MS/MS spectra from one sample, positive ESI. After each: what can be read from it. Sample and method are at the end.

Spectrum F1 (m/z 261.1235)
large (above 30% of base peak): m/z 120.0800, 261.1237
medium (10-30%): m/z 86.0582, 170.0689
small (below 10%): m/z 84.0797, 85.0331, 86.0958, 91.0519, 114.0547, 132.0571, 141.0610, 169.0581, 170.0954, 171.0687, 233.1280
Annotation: Ion formula C14H17N2O3+; adduct and structure open. Class: Carboxylic acids and derivatives. Eluted at 2.4 min.
Annotated peaks: m/z 84.0797 C5H10N+ loss of C9H7NO3; m/z 86.0958 C5H12N+ loss of C9H5NO3; m/z 114.0547 C5H8NO2+ loss of C9H9NO; m/z 120.0800 C8H10N+ loss of C6H7NO3; m/z 170.0689 C7H10N2O3+•; m/z 170.0954 C12H12N+ loss of C2H5NO3; m/z 233.1280 C13H17N2O2+ loss of CO; m/z 261.1237 C14H17N2O3+ (precursor)

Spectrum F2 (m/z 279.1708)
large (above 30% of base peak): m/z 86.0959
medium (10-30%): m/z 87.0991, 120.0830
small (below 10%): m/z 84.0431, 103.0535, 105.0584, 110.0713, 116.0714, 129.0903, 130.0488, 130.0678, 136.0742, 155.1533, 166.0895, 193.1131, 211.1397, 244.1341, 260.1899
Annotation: Ion C15H23N2O3+, likely [M+H]+ of C15H22N2O3; structure open. Class: Carboxylic acids and derivatives. Eluted at 2.4 min.
Annotated peaks: m/z 84.0431 C4H6NO+ loss of C11H17NO2; m/z 86.0959 C5H12N+ loss of C10H11NO3; m/z 103.0535 C8H7+ loss of C7H16N2O3; m/z 116.0714 C5H10NO2+ loss of C10H13NO; m/z 129.0903 C7H13O2+ loss of C8H10N2O; m/z 130.0488 C5H8NO3+ loss of C10H15N; m/z 136.0742 C8H10NO+ loss of C7H13NO2; m/z 155.1533 C9H19N2+ loss of C6H4O3; m/z 244.1341 C15H18NO2+ loss of H2O + NH3
Ranked candidates for C15H22N2O3 [M+H]+: H-Leu-Phe-OH, CC(C)CC(N)C(=O)NC(Cc1ccccc1)C(=O)O 0.15; not listed 0.85

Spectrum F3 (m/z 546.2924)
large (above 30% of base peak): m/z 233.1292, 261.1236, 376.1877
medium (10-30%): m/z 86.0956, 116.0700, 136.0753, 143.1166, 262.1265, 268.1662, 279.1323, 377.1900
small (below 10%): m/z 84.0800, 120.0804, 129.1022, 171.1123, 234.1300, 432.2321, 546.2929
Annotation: Ion C27H40N5O7+, likely [M+H]+ of C27H39N5O7; structure open. Class: Polypeptides. Eluted at 2.4 min.
Annotated peaks: m/z 84.0800 C5H10N+; m/z 86.0956 C5H12N+; m/z 116.0700 C5H10NO2+; m/z 120.0804 C8H10N+; m/z 129.1022 C6H13N2O+; m/z 136.0753 C8H10NO+; m/z 171.1123 C8H15N2O2+; m/z 233.1292 C13H17N2O2+; m/z 261.1236 C14H17N2O3+; m/z 268.1662 C13H22N3O3+; m/z 279.1323 C14H19N2O4+; m/z 546.2929 C27H40N5O7+ (precursor)
Ranked candidates for C27H39N5O7 [M+H]+: CC(N)C(=O)NC(C(=O)N1CCCC1C(=O)NC(Cc1ccc(O)cc1)C(=O)N1CCCC1C(=O)O)C(C)C 0.09; CCC(C)C(NC(=O)CN)C(=O)N1CCCC1C(=O)NC(Cc1ccc(O)cc1)C(=O)N1CCCC1C(=O)O (in silico) 0.03; not listed 0.88

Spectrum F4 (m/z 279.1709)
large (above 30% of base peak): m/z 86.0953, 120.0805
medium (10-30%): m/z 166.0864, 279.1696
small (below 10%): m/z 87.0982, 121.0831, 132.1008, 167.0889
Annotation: [M+H]+ of C15H22N2O3. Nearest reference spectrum H-Leu-Phe-OH, CC(C)CC(N)C(=O)NC(Cc1ccccc1)C(=O)O; the fit is partial, so an isomer is as likely. Belongs to Organic acids and derivatives / Carboxylic acids and derivatives. Eluted at 2.5 min.
Annotated peaks: m/z 86.0953 C5H12N+ loss of C10H11NO3; m/z 120.0805 C8H10N+ loss of C7H13NO3; m/z 166.0864 C9H12NO2+ loss of C6H11NO; m/z 279.1696 C15H23N2O3+ (precursor)

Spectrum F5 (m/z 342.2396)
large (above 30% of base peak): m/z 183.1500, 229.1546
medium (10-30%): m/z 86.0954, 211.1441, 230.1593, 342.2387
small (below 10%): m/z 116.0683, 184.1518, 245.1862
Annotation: Tentative: diprotin A (C17H31N3O4, [M+H]+), CCC(C)C(N)C(=O)N1CCCC1C(=O)NC(C(=O)O)C(C)CC, or a close isomer. Belongs to Organic acids and derivatives > Carboxylic acids and derivatives. Eluted at 2.5 min.
Annotated peaks: m/z 86.0954 C5H12N+; m/z 183.1500 C10H19N2O+ loss of C7H13NO3; m/z 211.1441 C11H19N2O2+ loss of C6H13NO2; m/z 229.1546 C11H21N2O3+ loss of C6H11NO; m/z 342.2387 C17H32N3O4+ (precursor)

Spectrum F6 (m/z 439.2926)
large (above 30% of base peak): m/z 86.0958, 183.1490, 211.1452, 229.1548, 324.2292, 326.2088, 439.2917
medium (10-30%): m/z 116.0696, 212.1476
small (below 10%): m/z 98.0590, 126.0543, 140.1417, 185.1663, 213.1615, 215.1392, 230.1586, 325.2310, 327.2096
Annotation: Ion C22H39N4O5+, likely [M+H]+ of C22H38N4O5; structure open. Class: Polypeptides. Eluted at 2.6 min.
Annotated peaks: m/z 86.0958 C5H12N+; m/z 98.0590 C5H8NO+; m/z 116.0696 C5H10NO2+; m/z 183.1490 C10H19N2O+; m/z 211.1452 C11H19N2O2+; m/z 215.1392 C10H19N2O3+; m/z 229.1548 C11H21N2O3+; m/z 439.2917 C22H39N4O5+ (precursor)
Ranked candidates for C22H38N4O5 [M+H]+: CC(C)CC(N)C(=O)N1CCCC1C(=O)NC(CC(C)C)C(=O)N1CCCC1C(=O)O (in silico) 0.07; CCC(C)C(N)C(=O)N1CCCC1C(=O)NC(CC(C)C)C(=O)N1CCCC1C(=O)O (in silico) 0.04; CCC(C)C(NC(=O)C1CCCN1C(=O)C(N)CC(C)C)C(=O)N1CCCC1C(=O)O (in silico) 0.03; not listed 0.86

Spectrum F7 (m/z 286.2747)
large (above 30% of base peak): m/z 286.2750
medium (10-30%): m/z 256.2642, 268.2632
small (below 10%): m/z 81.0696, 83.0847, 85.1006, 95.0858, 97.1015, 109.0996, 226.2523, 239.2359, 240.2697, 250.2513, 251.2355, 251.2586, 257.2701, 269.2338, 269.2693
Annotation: Ion C17H36NO2+, likely [M+H]+ of C17H35NO2; structure open. Eluted at 4.0 min.
Annotated peaks: m/z 81.0696 C6H9+; m/z 83.0847 C6H11+; m/z 85.1006 C6H13+; m/z 95.0858 C7H11+ loss of C10H25NO2; m/z 97.1015 C7H13+ loss of C10H23NO2; m/z 226.2523 C15H32N+ loss of C2H4O2; m/z 239.2359 C16H31O+ loss of CH5NO; m/z 240.2697 C16H34N+ loss of CH2O2; m/z 250.2513 C17H32N+ loss of 2 H2O; m/z 251.2355 C17H31O+ loss of H2O + NH3; m/z 256.2642 C16H34NO+ loss of CH2O; m/z 268.2632 C17H34NO+ loss of H2O; m/z 286.2750 C17H36NO2+ (precursor)
Ranked candidates for C17H35NO2 [M+H]+: 3-dehydro-15-methylhexadecasphinganine, CC(C)CCCCCCCCCCCC(=O)C(N)CO 0.16; 2-amino-1-hydroxyheptadecan-3-one, CCCCCCCCCCCCCCC(=O)C(N)CO 0.07; not listed 0.77

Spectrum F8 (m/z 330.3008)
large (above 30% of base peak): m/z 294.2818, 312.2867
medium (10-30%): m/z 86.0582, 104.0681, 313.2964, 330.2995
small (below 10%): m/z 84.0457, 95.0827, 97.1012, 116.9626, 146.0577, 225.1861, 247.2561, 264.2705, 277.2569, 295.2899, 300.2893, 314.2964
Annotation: Ion formula C19H40NO3+; adduct and structure open. Eluted at 4.1 min.
Annotated peaks: m/z 97.1012 C7H13+; m/z 300.2893 C18H38NO2+ loss of CH2O; m/z 312.2867 C19H38NO2+ loss of H2O; m/z 330.2995 C19H40NO3+ (precursor)

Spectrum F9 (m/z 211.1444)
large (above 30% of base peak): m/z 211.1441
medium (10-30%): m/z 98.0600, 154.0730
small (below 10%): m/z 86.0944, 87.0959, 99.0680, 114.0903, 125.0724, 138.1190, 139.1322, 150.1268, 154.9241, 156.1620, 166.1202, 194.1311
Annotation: Ion C11H19N2O2+, likely [M+H]+ of C11H18N2O2; structure open. Eluted at 4.2 min.
Annotated peaks: m/z 98.0600 C5H8NO+ loss of C6H11NO; m/z 114.0903 C6H12NO+ loss of C5H7NO; m/z 150.1268 C10H16N+ loss of CH3NO2; m/z 154.0730 C7H10N2O2+•; m/z 211.1441 C11H19N2O2+ (precursor)
Ranked candidates for C11H18N2O2 [M+H]+: Cyclo(proline-leucine), CC(C)CC1NC(=O)C2CCCN2C1=O 0.34; CCCCC1NC(=O)C2CCCN2C1=O 0.07; not listed 0.59

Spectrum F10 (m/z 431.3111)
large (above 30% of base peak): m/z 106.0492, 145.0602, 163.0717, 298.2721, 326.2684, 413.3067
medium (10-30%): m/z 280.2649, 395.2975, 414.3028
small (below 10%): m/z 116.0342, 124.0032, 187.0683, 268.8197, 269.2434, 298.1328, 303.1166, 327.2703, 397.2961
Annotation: Ion C22H43N2O6+, likely [M+H]+ of C22H42N2O6; structure open. Class: Carboxylic acids and derivatives. Eluted at 4.7 min.
Annotated peaks: m/z 106.0492 C3H8NO3+; m/z 116.0342 C4H6NO3+; m/z 145.0602 C5H9N2O3+; m/z 163.0717 C5H11N2O4+; m/z 280.2649 C18H34NO+ loss of C4H9NO5; m/z 298.2721 C18H36NO2+ loss of C4H7NO4; m/z 326.2684 C19H36NO3+ loss of C3H7NO3
Ranked candidates for C22H42N2O6 [M+H]+: N-3-hydroxy-13-methyl-hexadecanoyl glycyl-serine, CC(C)CCCCCCCCCCCC(O)CC(=O)NCC(=O)NC(CO)C(=O)O 0.46; CCCCCCCCCCCCCCC(O)CC(=O)NCC(=O)NC(CO)C(=O)O (in silico) 0.04; not listed 0.50

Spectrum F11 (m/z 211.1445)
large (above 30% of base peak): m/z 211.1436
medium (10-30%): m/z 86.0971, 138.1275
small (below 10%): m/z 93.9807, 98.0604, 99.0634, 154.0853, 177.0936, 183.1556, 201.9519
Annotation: Ion C11H19N2O2+, likely [M+H]+ of C11H18N2O2; structure open. Class: Carboxylic acids and derivatives. Eluted at 5.4 min.
Annotated peaks: m/z 86.0971 C5H12N+ loss of C6H7NO2; m/z 98.0604 C5H8NO+ loss of C6H11NO; m/z 138.1275 C9H16N+ loss of C2H3NO2; m/z 154.0853 C8H12NO2+ loss of C3H7N; m/z 211.1436 C11H19N2O2+ (precursor)
Ranked candidates for C11H18N2O2 [M+H]+: Cyclo(proline-leucine), CC(C)CC1NC(=O)C2CCCN2C1=O 0.34; CCCCC1NC(=O)C2CCCN2C1=O 0.06; not listed 0.60

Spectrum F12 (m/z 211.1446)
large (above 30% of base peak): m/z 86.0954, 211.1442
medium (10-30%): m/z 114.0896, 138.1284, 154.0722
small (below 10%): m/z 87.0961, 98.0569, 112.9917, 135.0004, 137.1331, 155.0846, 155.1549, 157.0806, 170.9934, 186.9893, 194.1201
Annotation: Cyclo(proline-leucine), CC(C)CC1NC(=O)C2CCCN2C1=O or a close isomer (C11H18N2O2, [M+H]+). Class: Carboxylic acids and derivatives. Eluted at 5.8 min.
Annotated peaks: m/z 86.0954 C5H12N+ loss of C6H7NO2; m/z 137.1331 C10H17+ loss of CH2N2O2; m/z 138.1284 C9H16N+ loss of C2H3NO2; m/z 154.0722 C7H10N2O2+•; m/z 155.1549 C9H19N2+ loss of C2O2; m/z 211.1442 C11H19N2O2+ (precursor)
Ranked candidates for C11H18N2O2 [M+H]+: Cyclo(proline-leucine), CC(C)CC1NC(=O)C2CCCN2C1=O 0.43; CCCCC1NC(=O)C2CCCN2C1=O 0.04; not listed 0.53

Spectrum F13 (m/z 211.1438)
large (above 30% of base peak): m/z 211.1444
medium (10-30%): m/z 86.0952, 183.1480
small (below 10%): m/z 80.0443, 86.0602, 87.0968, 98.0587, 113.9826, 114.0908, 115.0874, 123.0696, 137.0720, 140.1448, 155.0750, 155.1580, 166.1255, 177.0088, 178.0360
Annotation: Ion formula C11H19N2O2+; adduct and structure open. Class: Carboxylic acids and derivatives. Eluted at 5.8 min.
Annotated peaks: m/z 86.0602 C4H8NO+ loss of C7H11NO; m/z 86.0952 C5H12N+ loss of C6H7NO2; m/z 98.0587 C5H8NO+ loss of C6H11NO; m/z 114.0908 C6H12NO+ loss of C5H7NO; m/z 115.0874 C5H11N2O+ loss of C6H8O; m/z 183.1480 C10H19N2O+ loss of CO; m/z 211.1444 C11H19N2O2+ (precursor)
Ranked candidates for C11H18N2O2 [M+H]+: Cyclo(proline-leucine), CC(C)CC1NC(=O)C2CCCN2C1=O 0.08; CCCCC1NC(=O)C2CCCN2C1=O 0.05; not listed 0.87

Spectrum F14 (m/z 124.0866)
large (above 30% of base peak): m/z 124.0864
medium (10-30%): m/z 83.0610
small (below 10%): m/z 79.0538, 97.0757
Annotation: Ion formula C6H10N3+; adduct and structure open. Eluted at 9.2 min.
Annotated peaks: m/z 83.0610 C4H7N2+ loss of C2H3N; m/z 97.0757 C5H9N2+ loss of HCN; m/z 124.0864 C6H10N3+ (precursor)

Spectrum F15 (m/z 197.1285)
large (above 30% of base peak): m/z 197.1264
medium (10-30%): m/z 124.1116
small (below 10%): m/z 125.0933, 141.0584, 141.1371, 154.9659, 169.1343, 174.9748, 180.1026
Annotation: Ion formula C10H17N2O2+; adduct and structure open. Eluted at 11.9 min.
Annotated peaks: m/z 124.1116 C8H14N+ loss of C2H3NO2; m/z 141.1371 C8H17N2+ loss of C2O2; m/z 169.1343 C9H17N2O+ loss of CO; m/z 180.1026 C10H14NO2+ loss of NH3; m/z 197.1264 C10H17N2O2+ (precursor)

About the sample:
Source given for the study: Homo sapiens
MS platform: maXis
Study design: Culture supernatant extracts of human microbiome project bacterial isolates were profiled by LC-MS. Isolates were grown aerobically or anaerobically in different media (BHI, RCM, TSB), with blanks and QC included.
Setting: anaerobic
Material: culture supernatant
Strain: Bacteroides fragilis CL07T00C01
Medium: reinforced clostridial medium
Extract: SPE, 100% methanol elution
Method: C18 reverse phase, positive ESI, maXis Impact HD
Dataset: HMP cultures full set
Repository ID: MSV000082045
